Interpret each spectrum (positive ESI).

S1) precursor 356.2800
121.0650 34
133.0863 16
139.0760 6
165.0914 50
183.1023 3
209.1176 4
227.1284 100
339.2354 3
Ion formula C20H38NO4+; adduct and structure open. Class: Benzene and substituted derivatives. Retention time: 6.4 min.
Assigned peaks: m/z 121.0650 C8H9O+; m/z 139.0760 C8H11O2+; m/z 165.0914 C10H13O2+; m/z 227.1284 C12H19O4+

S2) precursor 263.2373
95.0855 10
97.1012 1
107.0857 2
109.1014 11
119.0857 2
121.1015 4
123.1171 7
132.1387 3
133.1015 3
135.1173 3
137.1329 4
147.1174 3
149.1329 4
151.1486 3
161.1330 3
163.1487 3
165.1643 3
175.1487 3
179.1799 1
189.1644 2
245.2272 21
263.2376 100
Ion formula C18H31O+; adduct and structure open. Class: Fatty Acyls. Retention time: 6.0 min.
Assigned peaks: m/z 95.0855 C7H11+; m/z 97.1012 C7H13+; m/z 107.0857 C8H11+; m/z 109.1014 C8H13+; m/z 119.0857 C9H11+; m/z 121.1015 C9H13+; m/z 123.1171 C9H15+; m/z 133.1015 C10H13+; m/z 135.1173 C10H15+; m/z 137.1329 C10H17+; m/z 147.1174 C11H15+; m/z 149.1329 C11H17+; m/z 151.1486 C11H19+; m/z 161.1330 C12H17+; m/z 163.1487 C12H19+; m/z 165.1643 C12H21+ (loss of C6H10O); m/z 175.1487 C13H19+ (loss of C5H12O); m/z 179.1799 C13H23+ (loss of C5H8O); m/z 189.1644 C14H21+ (loss of C4H10O); m/z 245.2272 C18H29+ (loss of H2O); m/z 263.2376 precursor

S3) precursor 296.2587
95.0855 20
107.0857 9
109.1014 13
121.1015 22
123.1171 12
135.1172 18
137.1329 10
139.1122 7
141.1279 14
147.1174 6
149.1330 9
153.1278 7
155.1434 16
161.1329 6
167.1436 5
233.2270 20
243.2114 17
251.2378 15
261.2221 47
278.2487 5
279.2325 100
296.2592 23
Ion formula C18H34NO2+; adduct and structure open. Retention time: 5.0 min.
Assigned peaks: m/z 95.0855 C7H11+; m/z 107.0857 C8H11+; m/z 109.1014 C8H13+; m/z 121.1015 C9H13+; m/z 123.1171 C9H15+; m/z 135.1172 C10H15+; m/z 137.1329 C10H17+; m/z 139.1122 C9H15O+; m/z 141.1279 C9H17O+; m/z 147.1174 C11H15+; m/z 149.1330 C11H17+; m/z 153.1278 C10H17O+; m/z 155.1434 C10H19O+; m/z 161.1329 C12H17+; m/z 167.1436 C11H19O+; m/z 233.2270 C17H29+ (loss of CH5NO2); m/z 243.2114 C18H27+ (loss of 2 H2O + NH3); m/z 251.2378 C17H31O+ (loss of CH3NO); m/z 261.2221 C18H29O+ (loss of H2O + NH3); m/z 278.2487 C18H32NO+ (loss of H2O); m/z 279.2325 C18H31O2+ (loss of NH3); m/z 296.2592 precursor

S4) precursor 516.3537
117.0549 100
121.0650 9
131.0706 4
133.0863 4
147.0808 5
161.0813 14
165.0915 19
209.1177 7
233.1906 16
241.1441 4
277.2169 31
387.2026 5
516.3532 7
C27H50NO8+; most likely C27H46O8 as [M+NH4]+. No structure assigned. Class: Benzene and substituted derivatives. Retention time: 6.4 min.
Assigned peaks: m/z 117.0549 C5H9O3+; m/z 121.0650 C8H9O+; m/z 147.0808 C10H11O+; m/z 161.0813 C7H13O4+; m/z 165.0915 C10H13O2+; m/z 209.1177 C12H17O3+; m/z 233.1906 C16H25O+; m/z 277.2169 C18H29O2+; m/z 387.2026 C19H31O8+; m/z 516.3532 precursor
Ranked candidates for C27H46O8 [M+NH4]+: COC(=O)COCCOCCOCCOCCOCCOc1ccc(C(C)(C)CC(C)(C)C)cc1 (in silico): 23%; something else: 77%

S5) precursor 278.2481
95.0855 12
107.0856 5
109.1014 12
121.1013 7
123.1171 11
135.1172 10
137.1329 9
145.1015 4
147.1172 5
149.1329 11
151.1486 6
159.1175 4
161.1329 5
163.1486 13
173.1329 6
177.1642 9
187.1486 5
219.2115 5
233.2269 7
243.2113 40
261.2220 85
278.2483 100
Ion formula C18H32NO+; adduct and structure open. Retention time: 5.1 min.
Assigned peaks: m/z 95.0855 C7H11+; m/z 107.0856 C8H11+; m/z 109.1014 C8H13+; m/z 121.1013 C9H13+; m/z 123.1171 C9H15+; m/z 135.1172 C10H15+; m/z 137.1329 C10H17+; m/z 145.1015 C11H13+; m/z 147.1172 C11H15+; m/z 149.1329 C11H17+; m/z 151.1486 C11H19+; m/z 161.1329 C12H17+; m/z 163.1486 C12H19+; m/z 177.1642 C13H21+; m/z 219.2115 C16H27+ (loss of C2H5NO); m/z 233.2269 C17H29+ (loss of CH3NO); m/z 243.2113 C18H27+ (loss of H2O + NH3); m/z 261.2220 C18H29O+ (loss of NH3); m/z 278.2483 precursor

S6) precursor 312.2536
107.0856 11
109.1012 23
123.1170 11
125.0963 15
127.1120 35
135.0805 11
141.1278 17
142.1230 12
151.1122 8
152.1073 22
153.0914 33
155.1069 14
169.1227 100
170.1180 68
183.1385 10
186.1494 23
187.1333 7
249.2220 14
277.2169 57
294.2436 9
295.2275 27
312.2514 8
Ion formula C18H34NO3+; adduct and structure open. Retention time: 5.2 min.
Assigned peaks: m/z 107.0856 C8H11+; m/z 109.1012 C8H13+; m/z 123.1170 C9H15+; m/z 125.0963 C8H13O+; m/z 127.1120 C8H15O+; m/z 135.0805 C9H11O+; m/z 141.1278 C9H17O+; m/z 142.1230 C8H16NO+; m/z 151.1122 C10H15O+; m/z 152.1073 C9H14NO+; m/z 153.0914 C9H13O2+; m/z 155.1069 C9H15O2+; m/z 169.1227 C10H17O2+; m/z 170.1180 C9H16NO2+; m/z 183.1385 C11H19O2+; m/z 186.1494 C10H20NO2+; m/z 187.1333 C10H19O3+; m/z 249.2220 C17H29O+ (loss of CH5NO2); m/z 277.2169 C18H29O2+ (loss of H2O + NH3); m/z 294.2436 C18H32NO2+ (loss of H2O); m/z 295.2275 C18H31O3+ (loss of NH3); m/z 312.2514 precursor

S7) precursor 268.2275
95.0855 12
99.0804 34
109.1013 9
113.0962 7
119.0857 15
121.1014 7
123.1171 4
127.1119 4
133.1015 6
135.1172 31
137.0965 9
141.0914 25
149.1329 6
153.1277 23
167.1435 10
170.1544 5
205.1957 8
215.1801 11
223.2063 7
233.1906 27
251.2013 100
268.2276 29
Ion formula C16H30NO2+; adduct and structure open. Retention time: 4.4 min.
Assigned peaks: m/z 95.0855 C7H11+; m/z 99.0804 C6H11O+; m/z 109.1013 C8H13+; m/z 113.0962 C7H13O+; m/z 119.0857 C9H11+; m/z 121.1014 C9H13+; m/z 123.1171 C9H15+; m/z 127.1119 C8H15O+; m/z 133.1015 C10H13+; m/z 135.1172 C10H15+; m/z 137.0965 C9H13O+; m/z 141.0914 C8H13O2+; m/z 149.1329 C11H17+; m/z 153.1277 C10H17O+; m/z 167.1435 C11H19O+; m/z 170.1544 C10H20NO+ (loss of C6H10O); m/z 205.1957 C15H25+ (loss of CH5NO2); m/z 215.1801 C16H23+ (loss of 2 H2O + NH3); m/z 223.2063 C15H27O+ (loss of CH3NO); m/z 233.1906 C16H25O+ (loss of H2O + NH3); m/z 251.2013 C16H27O2+ (loss of NH3); m/z 268.2276 precursor

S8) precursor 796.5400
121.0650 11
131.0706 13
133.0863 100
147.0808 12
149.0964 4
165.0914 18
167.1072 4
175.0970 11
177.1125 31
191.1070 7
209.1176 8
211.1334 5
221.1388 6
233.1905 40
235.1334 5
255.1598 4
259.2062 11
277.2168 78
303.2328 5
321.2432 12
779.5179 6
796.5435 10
C40H78NO14+; most likely C40H74O14 as [M+NH4]+. No structure assigned. Retention time: 5.4 min.
Assigned peaks: m/z 121.0650 C8H9O+; m/z 131.0706 C6H11O3+; m/z 133.0863 C6H13O3+; m/z 147.0808 C10H11O+; m/z 149.0964 C10H13O+; m/z 165.0914 C10H13O2+; m/z 167.1072 C10H15O2+; m/z 175.0970 C8H15O4+; m/z 177.1125 C8H17O4+; m/z 191.1070 C12H15O2+; m/z 209.1176 C12H17O3+; m/z 211.1334 C12H19O3+; m/z 221.1388 C10H21O5+; m/z 233.1905 C16H25O+; m/z 235.1334 C14H19O3+; m/z 259.2062 C18H27O+; m/z 277.2168 C18H29O2+; m/z 303.2328 C20H31O2+; m/z 321.2432 C20H33O3+; m/z 779.5179 C40H75O14+ (loss of NH3); m/z 796.5435 precursor
Ranked candidates for C40H74O14 [M+NH4]+: Triton X-100.13, CC(C)(C)CC(C)(C)c1ccc(OCCOCCOCCOCCOCCOCCOCCOCCOCCOCCOCCOCCOCCO)cc1: 46%; CCCCCCCCc1ccc(OCCOCCOCCOCCOCCOCCOCCOCCOCCOCCOCCOCCOCCO)cc1: 13%; something else: 41%

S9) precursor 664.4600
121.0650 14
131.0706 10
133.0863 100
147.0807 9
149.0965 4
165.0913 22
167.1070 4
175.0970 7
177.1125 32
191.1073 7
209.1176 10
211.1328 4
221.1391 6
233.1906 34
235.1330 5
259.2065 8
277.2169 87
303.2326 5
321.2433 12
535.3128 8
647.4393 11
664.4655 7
C34H66NO11+; most likely C34H62O11 as [M+NH4]+. No structure assigned. Class: Benzene and substituted derivatives. Retention time: 5.8 min.
Assigned peaks: m/z 121.0650 C8H9O+; m/z 131.0706 C6H11O3+; m/z 133.0863 C6H13O3+; m/z 147.0807 C10H11O+; m/z 149.0965 C10H13O+; m/z 165.0913 C10H13O2+; m/z 167.1070 C10H15O2+; m/z 175.0970 C8H15O4+; m/z 177.1125 C8H17O4+; m/z 191.1073 C12H15O2+; m/z 209.1176 C12H17O3+; m/z 211.1328 C12H19O3+; m/z 221.1391 C10H21O5+; m/z 233.1906 C16H25O+; m/z 235.1330 C14H19O3+; m/z 259.2065 C18H27O+; m/z 277.2169 C18H29O2+; m/z 303.2326 C20H31O2+; m/z 321.2433 C20H33O3+; m/z 535.3128 C26H47O11+; m/z 647.4393 C34H63O11+ (loss of NH3); m/z 664.4655 precursor
Ranked candidates for C34H62O11 [M+NH4]+: Oxtoxynol-10, CC(C)(C)CC(C)(C)c1ccc(OCCOCCOCCOCCOCCOCCOCCOCCOCCOCCO)cc1: 47%; CCCCCCCCc1ccc(OCCOCCOCCOCCOCCOCCOCCOCCOCCOCCO)cc1: 9%; CCCCCC(C)(C)c1ccc(OCCOCCOCCOCCOCCOCCOCCOCCOCCOCCO)cc1: 3%; something else: 41%

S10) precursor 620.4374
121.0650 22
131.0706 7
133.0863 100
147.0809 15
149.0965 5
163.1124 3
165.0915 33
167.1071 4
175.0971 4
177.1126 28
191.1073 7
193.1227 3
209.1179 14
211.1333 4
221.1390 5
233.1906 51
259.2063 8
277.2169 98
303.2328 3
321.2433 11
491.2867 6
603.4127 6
C32H62NO10+; most likely C32H58O10 as [M+NH4]+. No structure assigned. Class: Benzene and substituted derivatives. Retention time: 5.7 min.
Assigned peaks: m/z 121.0650 C8H9O+; m/z 131.0706 C6H11O3+; m/z 133.0863 C6H13O3+; m/z 147.0809 C10H11O+; m/z 149.0965 C10H13O+; m/z 165.0915 C10H13O2+; m/z 177.1126 C8H17O4+; m/z 191.1073 C12H15O2+; m/z 209.1179 C12H17O3+; m/z 211.1333 C12H19O3+; m/z 221.1390 C10H21O5+; m/z 233.1906 C16H25O+; m/z 259.2063 C18H27O+; m/z 277.2169 C18H29O2+; m/z 321.2433 C20H33O3+; m/z 491.2867 C24H43O10+; m/z 603.4127 C32H59O10+ (loss of NH3)
Ranked candidates for C32H58O10 [M+NH4]+: Igepal CA, CC(C)(C)CC(C)(C)c1ccc(OCCOCCOCCOCCOCCOCCOCCOCCOCCO)cc1: 44%; CCCCCCCCc1ccc(OCCOCCOCCOCCOCCOCCOCCOCCOCCO)cc1: 14%; something else: 42%

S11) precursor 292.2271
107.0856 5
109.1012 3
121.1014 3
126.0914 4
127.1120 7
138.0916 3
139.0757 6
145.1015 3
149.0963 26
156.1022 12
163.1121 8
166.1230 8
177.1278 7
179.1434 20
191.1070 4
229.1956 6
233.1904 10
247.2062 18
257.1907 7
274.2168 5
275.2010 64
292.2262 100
Ion formula C18H30NO2+; adduct and structure open. Retention time: 4.8 min.
Assigned peaks: m/z 107.0856 C8H11+; m/z 109.1012 C8H13+; m/z 121.1014 C9H13+; m/z 126.0914 C7H12NO+; m/z 127.1120 C8H15O+; m/z 138.0916 C8H12NO+; m/z 139.0757 C8H11O2+; m/z 145.1015 C11H13+; m/z 149.0963 C10H13O+; m/z 156.1022 C8H14NO2+; m/z 163.1121 C11H15O+; m/z 166.1230 C10H16NO+; m/z 177.1278 C12H17O+; m/z 179.1434 C12H19O+; m/z 191.1070 C12H15O2+; m/z 229.1956 C17H25+ (loss of CH5NO2); m/z 233.1904 C16H25O+ (loss of C2H5NO); m/z 247.2062 C17H27O+ (loss of CH3NO); m/z 257.1907 C18H25O+ (loss of H2O + NH3); m/z 274.2168 C18H28NO+ (loss of H2O); m/z 275.2010 C18H27O2+ (loss of NH3); m/z 292.2262 precursor

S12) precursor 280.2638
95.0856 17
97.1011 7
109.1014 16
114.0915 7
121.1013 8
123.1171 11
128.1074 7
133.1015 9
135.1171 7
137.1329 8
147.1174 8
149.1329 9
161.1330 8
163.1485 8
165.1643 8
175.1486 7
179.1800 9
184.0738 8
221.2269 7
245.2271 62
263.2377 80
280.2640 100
Ion formula C18H34NO+; adduct and structure open. Retention time: 6.9 min.
Assigned peaks: m/z 95.0856 C7H11+; m/z 97.1011 C7H13+; m/z 109.1014 C8H13+; m/z 114.0915 C6H12NO+; m/z 121.1013 C9H13+; m/z 123.1171 C9H15+; m/z 128.1074 C7H14NO+; m/z 133.1015 C10H13+; m/z 135.1171 C10H15+; m/z 137.1329 C10H17+; m/z 147.1174 C11H15+; m/z 149.1329 C11H17+; m/z 163.1485 C12H19+; m/z 165.1643 C12H21+; m/z 179.1800 C13H23+; m/z 221.2269 C16H29+ (loss of C2H5NO); m/z 245.2271 C18H29+ (loss of H2O + NH3); m/z 263.2377 C18H31O+ (loss of NH3); m/z 280.2640 precursor

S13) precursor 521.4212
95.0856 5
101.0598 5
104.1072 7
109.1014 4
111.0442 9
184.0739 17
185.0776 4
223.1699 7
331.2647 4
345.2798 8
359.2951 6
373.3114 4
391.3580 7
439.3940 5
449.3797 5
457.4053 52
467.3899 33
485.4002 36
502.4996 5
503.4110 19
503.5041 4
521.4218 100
Level 4: C32H57O5+. Retention time: 7.4 min.
Assigned peaks: m/z 95.0856 C7H11+; m/z 101.0598 C5H9O2+; m/z 109.1014 C8H13+; m/z 111.0442 C6H7O2+; m/z 184.0739 C9H12O4+•; m/z 223.1699 C14H23O2+; m/z 331.2647 C22H35O2+; m/z 345.2798 C23H37O2+; m/z 359.2951 C24H39O2+; m/z 373.3114 C25H41O2+; m/z 391.3580 C26H47O2+; m/z 439.3940 C31H51O+ (loss of CH6O4); m/z 449.3797 C32H49O+ (loss of H8O4); m/z 457.4053 C31H53O2+ (loss of CH2O2 + H2O); m/z 467.3899 C32H51O2+ (loss of 3 H2O); m/z 485.4002 C32H53O3+ (loss of 2 H2O); m/z 503.4110 C32H55O4+ (loss of H2O); m/z 521.4218 precursor

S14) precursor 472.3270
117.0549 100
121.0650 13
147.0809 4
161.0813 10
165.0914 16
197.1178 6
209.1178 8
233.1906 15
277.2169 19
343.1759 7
Ion formula C25H46NO7+; adduct and structure open. Class: Benzene and substituted derivatives. Retention time: 6.6 min.
Assigned peaks: m/z 117.0549 C5H9O3+; m/z 121.0650 C8H9O+; m/z 147.0809 C10H11O+; m/z 161.0813 C7H13O4+; m/z 165.0914 C10H13O2+; m/z 197.1178 C11H17O3+; m/z 209.1178 C12H17O3+; m/z 233.1906 C16H25O+; m/z 277.2169 C18H29O2+; m/z 343.1759 C17H27O7+

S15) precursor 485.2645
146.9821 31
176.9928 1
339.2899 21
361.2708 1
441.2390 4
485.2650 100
C23H43NaO7P+; most likely C23H43O7P as [M+Na]+. No structure assigned. Class: Glycerophospholipids. Retention time: 7.8 min.
Assigned peaks: m/z 146.9821 C2H5NaO4P+; m/z 339.2899 C21H39O3+; m/z 485.2650 precursor
Ranked candidates for C23H43O7P [M+Na]+: CCCCCCCCC=CCCCCCCCC(=O)OCC(O)COP1(=O)OCCO1 (in silico): 17%; C=COP(=O)(O)OCC(O)COC(=O)CCCCCCCC=CCCCCCCCC (in silico): 3%; something else: 80%

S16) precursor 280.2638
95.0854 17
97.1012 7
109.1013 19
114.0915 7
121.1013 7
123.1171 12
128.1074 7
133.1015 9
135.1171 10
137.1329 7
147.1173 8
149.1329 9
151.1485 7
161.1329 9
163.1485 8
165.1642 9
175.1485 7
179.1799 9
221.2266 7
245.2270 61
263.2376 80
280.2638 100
Ion formula C18H34NO+; adduct and structure open. Retention time: 5.7 min.
Assigned peaks: m/z 95.0854 C7H11+; m/z 97.1012 C7H13+; m/z 109.1013 C8H13+; m/z 114.0915 C6H12NO+; m/z 121.1013 C9H13+; m/z 123.1171 C9H15+; m/z 128.1074 C7H14NO+; m/z 133.1015 C10H13+; m/z 135.1171 C10H15+; m/z 137.1329 C10H17+; m/z 147.1173 C11H15+; m/z 149.1329 C11H17+; m/z 151.1485 C11H19+; m/z 163.1485 C12H19+; m/z 165.1642 C12H21+; m/z 179.1799 C13H23+; m/z 221.2266 C16H29+ (loss of C2H5NO); m/z 245.2270 C18H29+ (loss of H2O + NH3); m/z 263.2376 C18H31O+ (loss of NH3); m/z 280.2638 precursor

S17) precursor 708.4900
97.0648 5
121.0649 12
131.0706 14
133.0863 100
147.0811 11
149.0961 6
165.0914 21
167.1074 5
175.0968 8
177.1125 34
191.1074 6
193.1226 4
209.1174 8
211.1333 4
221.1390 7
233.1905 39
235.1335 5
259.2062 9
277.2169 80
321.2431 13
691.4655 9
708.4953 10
C36H70NO12+; most likely C36H66O12 as [M+NH4]+. No structure assigned. Retention time: 5.8 min.
Assigned peaks: m/z 97.0648 C6H9O+; m/z 121.0649 C8H9O+; m/z 131.0706 C6H11O3+; m/z 133.0863 C6H13O3+; m/z 147.0811 C10H11O+; m/z 149.0961 C10H13O+; m/z 165.0914 C10H13O2+; m/z 167.1074 C10H15O2+; m/z 175.0968 C8H15O4+; m/z 177.1125 C8H17O4+; m/z 191.1074 C12H15O2+; m/z 209.1174 C12H17O3+; m/z 211.1333 C12H19O3+; m/z 221.1390 C10H21O5+; m/z 233.1905 C16H25O+; m/z 235.1335 C14H19O3+; m/z 259.2062 C18H27O+; m/z 277.2169 C18H29O2+; m/z 321.2431 C20H33O3+; m/z 691.4655 C36H67O12+ (loss of NH3); m/z 708.4953 precursor
Ranked candidates for C36H66O12 [M+NH4]+: Octoxynol-11, CC(C)(C)CC(C)(C)c1ccc(OCCOCCOCCOCCOCCOCCOCCOCCOCCOCCOCCO)cc1: 44%; CCCCCCCCc1ccc(OCCOCCOCCOCCOCCOCCOCCOCCOCCOCCOCCO)cc1: 20%; something else: 36%

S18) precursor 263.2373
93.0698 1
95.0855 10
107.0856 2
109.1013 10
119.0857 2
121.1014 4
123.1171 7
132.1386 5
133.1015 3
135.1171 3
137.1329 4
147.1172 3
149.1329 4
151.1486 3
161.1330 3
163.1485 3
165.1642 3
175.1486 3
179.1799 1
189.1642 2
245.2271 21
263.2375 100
Ion formula C18H31O+; adduct and structure open. Class: Fatty Acyls. Retention time: 5.5 min.
Assigned peaks: m/z 93.0698 C7H9+; m/z 95.0855 C7H11+; m/z 107.0856 C8H11+; m/z 109.1013 C8H13+; m/z 119.0857 C9H11+; m/z 121.1014 C9H13+; m/z 123.1171 C9H15+; m/z 133.1015 C10H13+; m/z 135.1171 C10H15+; m/z 137.1329 C10H17+; m/z 147.1172 C11H15+; m/z 149.1329 C11H17+; m/z 151.1486 C11H19+; m/z 161.1330 C12H17+; m/z 163.1485 C12H19+; m/z 165.1642 C12H21+ (loss of C6H10O); m/z 175.1486 C13H19+ (loss of C5H12O); m/z 179.1799 C13H23+ (loss of C5H8O); m/z 189.1642 C14H21+ (loss of C4H10O); m/z 245.2271 C18H29+ (loss of H2O); m/z 263.2375 precursor

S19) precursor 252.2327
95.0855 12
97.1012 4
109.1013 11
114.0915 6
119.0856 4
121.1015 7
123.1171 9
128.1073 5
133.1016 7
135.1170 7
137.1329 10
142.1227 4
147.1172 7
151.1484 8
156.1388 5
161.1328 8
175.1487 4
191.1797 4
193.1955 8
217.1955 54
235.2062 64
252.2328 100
Ion formula C16H30NO+; adduct and structure open. Class: Fatty Acyls. Retention time: 4.7 min.
Assigned peaks: m/z 95.0855 C7H11+; m/z 97.1012 C7H13+; m/z 109.1013 C8H13+; m/z 114.0915 C6H12NO+; m/z 119.0856 C9H11+; m/z 121.1015 C9H13+; m/z 123.1171 C9H15+; m/z 128.1073 C7H14NO+; m/z 133.1016 C10H13+; m/z 135.1170 C10H15+; m/z 137.1329 C10H17+; m/z 142.1227 C8H16NO+; m/z 151.1484 C11H19+; m/z 156.1388 C9H18NO+ (loss of C7H12); m/z 175.1487 C13H19+ (loss of C3H11NO); m/z 191.1797 C14H23+ (loss of C2H7NO); m/z 193.1955 C14H25+ (loss of C2H5NO); m/z 217.1955 C16H25+ (loss of H2O + NH3); m/z 235.2062 C16H27O+ (loss of NH3); m/z 252.2328 precursor

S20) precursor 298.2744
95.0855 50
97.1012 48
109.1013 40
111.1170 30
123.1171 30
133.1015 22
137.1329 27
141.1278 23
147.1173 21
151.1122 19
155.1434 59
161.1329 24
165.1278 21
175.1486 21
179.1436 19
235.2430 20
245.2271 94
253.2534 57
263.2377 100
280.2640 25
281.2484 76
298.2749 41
Ion formula C18H36NO2+; adduct and structure open. Class: Fatty Acyls. Retention time: 6.6 min.
Assigned peaks: m/z 95.0855 C7H11+; m/z 97.1012 C7H13+; m/z 109.1013 C8H13+; m/z 111.1170 C8H15+; m/z 123.1171 C9H15+; m/z 133.1015 C10H13+; m/z 137.1329 C10H17+; m/z 141.1278 C9H17O+; m/z 147.1173 C11H15+; m/z 151.1122 C10H15O+; m/z 155.1434 C10H19O+; m/z 161.1329 C12H17+; m/z 235.2430 C17H31+ (loss of CH5NO2); m/z 245.2271 C18H29+ (loss of 2 H2O + NH3); m/z 253.2534 C17H33O+ (loss of CH3NO); m/z 263.2377 C18H31O+ (loss of H2O + NH3); m/z 280.2640 C18H34NO+ (loss of H2O); m/z 281.2484 C18H33O2+ (loss of NH3); m/z 298.2749 precursor
Ranked candidates for C18H35NO2 [M+H]+: CCCCCCCCCC(=O)CCCCCCCC(N)=O (in silico): 13%; 10-oxooctadecanamide, CCCCCCCCC(=O)CCCCCCCCC(N)=O: 3%; something else: 84%

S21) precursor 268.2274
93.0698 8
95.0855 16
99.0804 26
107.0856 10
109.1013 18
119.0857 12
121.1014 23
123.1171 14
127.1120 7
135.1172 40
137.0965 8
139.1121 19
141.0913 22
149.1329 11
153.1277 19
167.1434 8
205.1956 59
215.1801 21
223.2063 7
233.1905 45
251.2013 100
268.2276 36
Ion formula C16H30NO2+; adduct and structure open. Retention time: 4.9 min.
Assigned peaks: m/z 93.0698 C7H9+; m/z 95.0855 C7H11+; m/z 99.0804 C6H11O+; m/z 107.0856 C8H11+; m/z 109.1013 C8H13+; m/z 119.0857 C9H11+; m/z 121.1014 C9H13+; m/z 123.1171 C9H15+; m/z 127.1120 C8H15O+; m/z 135.1172 C10H15+; m/z 137.0965 C9H13O+; m/z 139.1121 C9H15O+; m/z 141.0913 C8H13O2+; m/z 149.1329 C11H17+; m/z 153.1277 C10H17O+; m/z 167.1434 C11H19O+; m/z 205.1956 C15H25+ (loss of CH5NO2); m/z 215.1801 C16H23+ (loss of 2 H2O + NH3); m/z 223.2063 C15H27O+ (loss of CH3NO); m/z 233.1905 C16H25O+ (loss of H2O + NH3); m/z 251.2013 C16H27O2+ (loss of NH3); m/z 268.2276 precursor

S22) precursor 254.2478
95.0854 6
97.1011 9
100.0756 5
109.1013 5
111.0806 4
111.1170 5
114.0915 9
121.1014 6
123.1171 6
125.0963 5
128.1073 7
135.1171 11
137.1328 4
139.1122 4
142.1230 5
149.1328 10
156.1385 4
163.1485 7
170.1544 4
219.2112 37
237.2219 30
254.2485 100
C16H32NO+; most likely C16H31NO as [M+H]+. No structure assigned. Class: Fatty Acyls. Retention time: 7.9 min.
Assigned peaks: m/z 95.0854 C7H11+; m/z 97.1011 C7H13+; m/z 100.0756 C5H10NO+; m/z 109.1013 C8H13+; m/z 111.0806 C7H11O+; m/z 111.1170 C8H15+; m/z 114.0915 C6H12NO+; m/z 121.1014 C9H13+; m/z 123.1171 C9H15+; m/z 125.0963 C8H13O+; m/z 128.1073 C7H14NO+; m/z 135.1171 C10H15+; m/z 137.1328 C10H17+; m/z 139.1122 C9H15O+; m/z 142.1230 C8H16NO+; m/z 156.1385 C9H18NO+ (loss of C7H14); m/z 170.1544 C10H20NO+ (loss of C6H12); m/z 219.2112 C16H27+ (loss of H2O + NH3); m/z 237.2219 C16H29O+ (loss of NH3); m/z 254.2485 precursor

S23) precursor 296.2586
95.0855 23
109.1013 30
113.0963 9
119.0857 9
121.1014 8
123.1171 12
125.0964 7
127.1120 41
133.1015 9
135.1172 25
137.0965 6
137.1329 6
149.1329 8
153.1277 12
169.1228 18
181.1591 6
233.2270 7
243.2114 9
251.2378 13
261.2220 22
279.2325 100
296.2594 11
Ion formula C18H34NO2+; adduct and structure open. Retention time: 5.6 min.
Assigned peaks: m/z 95.0855 C7H11+; m/z 109.1013 C8H13+; m/z 113.0963 C7H13O+; m/z 119.0857 C9H11+; m/z 121.1014 C9H13+; m/z 123.1171 C9H15+; m/z 125.0964 C8H13O+; m/z 127.1120 C8H15O+; m/z 133.1015 C10H13+; m/z 135.1172 C10H15+; m/z 137.0965 C9H13O+; m/z 137.1329 C10H17+; m/z 149.1329 C11H17+; m/z 153.1277 C10H17O+; m/z 169.1228 C10H17O2+; m/z 181.1591 C12H21O+; m/z 233.2270 C17H29+ (loss of CH5NO2); m/z 243.2114 C18H27+ (loss of 2 H2O + NH3); m/z 251.2378 C17H31O+ (loss of CH3NO); m/z 261.2220 C18H29O+ (loss of H2O + NH3); m/z 279.2325 C18H31O2+ (loss of NH3); m/z 296.2594 precursor

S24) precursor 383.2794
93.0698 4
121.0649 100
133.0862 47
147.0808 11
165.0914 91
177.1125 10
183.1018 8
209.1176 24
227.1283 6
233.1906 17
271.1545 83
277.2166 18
Ion formula C22H39O5+; adduct and structure open. Class: Benzene and substituted derivatives. Retention time: 6.3 min.
Assigned peaks: m/z 121.0649 C8H9O+; m/z 147.0808 C10H11O+; m/z 165.0914 C10H13O2+; m/z 183.1018 C10H15O3+; m/z 209.1176 C12H17O3+; m/z 227.1283 C12H19O4+; m/z 233.1906 C16H25O+; m/z 271.1545 C14H23O5+; m/z 277.2166 C18H29O2+

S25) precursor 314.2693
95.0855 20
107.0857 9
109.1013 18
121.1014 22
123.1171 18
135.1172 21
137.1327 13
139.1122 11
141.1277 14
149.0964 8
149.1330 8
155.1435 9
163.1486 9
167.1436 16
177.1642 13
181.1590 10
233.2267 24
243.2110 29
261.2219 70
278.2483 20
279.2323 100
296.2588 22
Ion formula C18H36NO3+; adduct and structure open. Retention time: 4.8 min.
Assigned peaks: m/z 95.0855 C7H11+; m/z 107.0857 C8H11+; m/z 109.1013 C8H13+; m/z 121.1014 C9H13+; m/z 123.1171 C9H15+; m/z 135.1172 C10H15+; m/z 137.1327 C10H17+; m/z 139.1122 C9H15O+; m/z 141.1277 C9H17O+; m/z 149.0964 C10H13O+; m/z 149.1330 C11H17+; m/z 155.1435 C10H19O+; m/z 163.1486 C12H19+; m/z 167.1436 C11H19O+; m/z 181.1590 C12H21O+; m/z 233.2267 C17H29+ (loss of CH7NO3); m/z 243.2110 C18H27+ (loss of H9NO3); m/z 261.2219 C18H29O+ (loss of 2 H2O + NH3); m/z 278.2483 C18H32NO+ (loss of 2 H2O); m/z 279.2323 C18H31O2+ (loss of H2O + NH3); m/z 296.2588 C18H34NO2+ (loss of H2O)

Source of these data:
Organism or sample type: Homo sapiens
Instrument: LTQ Velos ETD
Preparation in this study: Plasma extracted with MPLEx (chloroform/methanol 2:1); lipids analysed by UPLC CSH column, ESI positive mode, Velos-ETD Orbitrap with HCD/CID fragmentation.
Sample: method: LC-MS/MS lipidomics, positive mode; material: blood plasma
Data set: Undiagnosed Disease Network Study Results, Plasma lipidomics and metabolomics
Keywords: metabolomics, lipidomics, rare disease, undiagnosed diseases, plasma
